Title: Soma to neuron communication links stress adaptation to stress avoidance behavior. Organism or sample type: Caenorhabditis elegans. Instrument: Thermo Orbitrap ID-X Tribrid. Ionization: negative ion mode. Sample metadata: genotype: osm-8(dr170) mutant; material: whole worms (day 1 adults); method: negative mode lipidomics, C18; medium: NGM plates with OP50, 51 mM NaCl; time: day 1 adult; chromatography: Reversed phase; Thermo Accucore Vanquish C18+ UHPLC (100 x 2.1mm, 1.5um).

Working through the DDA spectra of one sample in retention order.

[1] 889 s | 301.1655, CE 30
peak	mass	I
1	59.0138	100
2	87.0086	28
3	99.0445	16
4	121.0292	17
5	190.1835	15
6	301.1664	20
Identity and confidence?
The ion is C15H25O6-. Estimated probability 0.99.
Peaks: 301.1664 precursor; 121.0292 C7H5O2- loss of C8H20O4; 99.0445 C5H7O2-; 87.0086 C3H3O3-; 59.0138 C2H3O2-

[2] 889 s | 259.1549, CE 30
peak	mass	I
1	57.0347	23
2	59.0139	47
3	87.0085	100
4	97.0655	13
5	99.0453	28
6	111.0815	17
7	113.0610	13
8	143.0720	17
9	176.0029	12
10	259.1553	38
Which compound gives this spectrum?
The ion is C13H23O5-. Estimated probability 1.00.
Peaks: 259.1553 precursor; 143.0720 C7H11O3- loss of C6H12O2; 113.0610 C6H9O2- loss of C7H14O3; 111.0815 C7H11O- loss of C6H12O4; 99.0453 C5H7O2- loss of C8H16O3; 97.0655 C6H9O- loss of C7H14O4; 87.0085 C3H3O3- loss of C10H20O2; 59.0139 C2H3O2-; 57.0347 C3H5O-

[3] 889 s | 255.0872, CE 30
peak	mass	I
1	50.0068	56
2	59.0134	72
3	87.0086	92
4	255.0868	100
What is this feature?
The ion is C12H15O6-. Estimated probability 0.98.
Peaks: 255.0868 precursor; 87.0086 C3H3O3- loss of C9H12O3; 59.0134 C2H3O2- loss of C10H12O4

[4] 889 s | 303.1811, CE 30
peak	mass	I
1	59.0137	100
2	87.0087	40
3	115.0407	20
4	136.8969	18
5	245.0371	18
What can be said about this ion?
The ion is C15H27O6-. Estimated probability 0.99.
Peaks: 115.0407 C5H7O3- loss of C10H20O3; 87.0087 C3H3O3-; 59.0137 C2H3O2-

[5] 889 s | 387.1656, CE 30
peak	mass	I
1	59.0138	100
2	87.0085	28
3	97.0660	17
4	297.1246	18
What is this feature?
The ion is C18H27O9-. Estimated probability 0.98.
Peaks: 97.0660 C6H9O-; 87.0085 C3H3O3-; 59.0138 C2H3O2-

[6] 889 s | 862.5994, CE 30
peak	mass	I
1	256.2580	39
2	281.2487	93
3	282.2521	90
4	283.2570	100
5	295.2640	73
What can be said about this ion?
No confident match or formula.

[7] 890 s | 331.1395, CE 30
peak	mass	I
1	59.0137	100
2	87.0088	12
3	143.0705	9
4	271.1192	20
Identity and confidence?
The ion is C15H23O8-. Estimated probability 0.99.
Peaks: 271.1192 C13H19O6- loss of C2H4O2; 143.0705 C7H11O3- loss of C8H12O5; 87.0088 C3H3O3-; 59.0137 C2H3O2-

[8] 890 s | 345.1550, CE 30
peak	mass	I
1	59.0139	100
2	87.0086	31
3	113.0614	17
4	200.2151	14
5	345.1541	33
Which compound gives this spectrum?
The ion is C16H25O8-. Estimated probability 0.97.
Peaks: 345.1541 precursor; 113.0614 C6H9O2-; 87.0086 C3H3O3-; 59.0139 C2H3O2-

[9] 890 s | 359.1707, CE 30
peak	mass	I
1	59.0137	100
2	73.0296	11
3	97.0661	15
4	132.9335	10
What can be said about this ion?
The ion is C17H27O8-. Estimated probability 0.94.
Peaks: 97.0661 C6H9O-; 73.0296 C3H5O2-; 59.0137 C2H3O2-

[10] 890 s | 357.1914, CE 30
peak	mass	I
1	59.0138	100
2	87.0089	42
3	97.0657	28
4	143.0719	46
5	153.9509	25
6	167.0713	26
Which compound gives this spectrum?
The ion is C18H29O7-. Estimated probability 0.99.
Peaks: 167.0713 C9H11O3- loss of C9H18O4; 143.0719 C7H11O3-; 97.0657 C6H9O-; 87.0089 C3H3O3-; 59.0138 C2H3O2-

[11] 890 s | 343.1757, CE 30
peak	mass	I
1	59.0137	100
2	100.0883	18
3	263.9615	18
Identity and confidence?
The ion is C17H27O7-. Estimated probability 0.92.
Peaks: 59.0137 C2H3O2-

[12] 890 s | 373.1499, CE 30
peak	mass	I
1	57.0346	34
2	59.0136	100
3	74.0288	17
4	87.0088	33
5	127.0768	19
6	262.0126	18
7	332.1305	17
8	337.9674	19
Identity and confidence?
The ion is C17H25O9-. Estimated probability 0.91.
Peaks: 127.0768 C7H11O2-; 87.0088 C3H3O3-; 59.0136 C2H3O2-; 57.0346 C3H5O-
